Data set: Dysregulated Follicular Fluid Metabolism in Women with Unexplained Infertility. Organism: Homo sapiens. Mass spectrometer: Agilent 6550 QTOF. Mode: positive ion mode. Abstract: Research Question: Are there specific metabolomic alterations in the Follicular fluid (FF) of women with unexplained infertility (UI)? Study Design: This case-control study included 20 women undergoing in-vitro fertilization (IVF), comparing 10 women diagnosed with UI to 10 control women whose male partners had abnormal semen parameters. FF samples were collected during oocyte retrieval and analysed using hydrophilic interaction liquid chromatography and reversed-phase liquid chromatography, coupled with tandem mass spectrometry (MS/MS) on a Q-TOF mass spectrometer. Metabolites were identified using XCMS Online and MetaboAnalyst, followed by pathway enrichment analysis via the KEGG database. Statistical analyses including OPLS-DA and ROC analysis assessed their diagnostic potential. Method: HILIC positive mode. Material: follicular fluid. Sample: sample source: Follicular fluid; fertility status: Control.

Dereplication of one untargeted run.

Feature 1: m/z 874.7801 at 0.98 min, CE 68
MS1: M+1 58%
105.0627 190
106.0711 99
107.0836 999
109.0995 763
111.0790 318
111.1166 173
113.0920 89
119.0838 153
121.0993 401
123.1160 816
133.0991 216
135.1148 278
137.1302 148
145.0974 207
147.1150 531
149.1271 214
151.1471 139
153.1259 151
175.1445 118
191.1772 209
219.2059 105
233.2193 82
C55H104NO6+; most likely C55H100O6 as [M+NH4]+. No structure assigned. Estimated probability 0.95.
Peaks:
- 107.0836: C8H11+
- 109.0995: C8H13+
- 111.0790: C7H11O+
- 111.1166: C8H15+
- 119.0838: C9H11+
- 121.0993: C9H13+
- 123.1160: C9H15+
- 133.0991: C10H13+
- 135.1148: C10H15+
- 137.1302: C10H17+
- 147.1150: C11H15+
- 151.1471: C11H19+
- 153.1259: C10H17O+
- 191.1772: C14H23+

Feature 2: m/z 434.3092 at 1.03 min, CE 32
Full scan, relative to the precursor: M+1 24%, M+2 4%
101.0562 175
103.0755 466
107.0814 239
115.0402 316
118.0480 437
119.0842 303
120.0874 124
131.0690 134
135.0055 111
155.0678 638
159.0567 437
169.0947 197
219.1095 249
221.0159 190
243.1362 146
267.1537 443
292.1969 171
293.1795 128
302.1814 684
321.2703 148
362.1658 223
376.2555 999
The ion is C23H40N5O3+. Another ion of the same compound would help confirm this. Estimated probability 0.92.
Peaks:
- 115.0402: C8H5N+•
- 118.0480: C4H8NO3+
- 119.0842: C9H11+
- 131.0690: C6H11O3+
- 155.0678: C8H11O3+
- 169.0947: C8H13N2O2+
- 219.1095: C12H15N2O2+
- 243.1362: C16H19O2+
- 376.2555: C21H34N3O3+ (loss of C2H6N2)

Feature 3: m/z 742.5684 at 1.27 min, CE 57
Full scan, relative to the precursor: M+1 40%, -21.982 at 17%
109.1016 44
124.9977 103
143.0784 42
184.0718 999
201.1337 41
C42H81NO7P+; most likely C42H80NO7P as [M+H]+. No structure assigned. Estimated probability 0.96.
Peaks:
- 124.9977: C2H6O4P+
- 184.0718: C5H15NO4P+
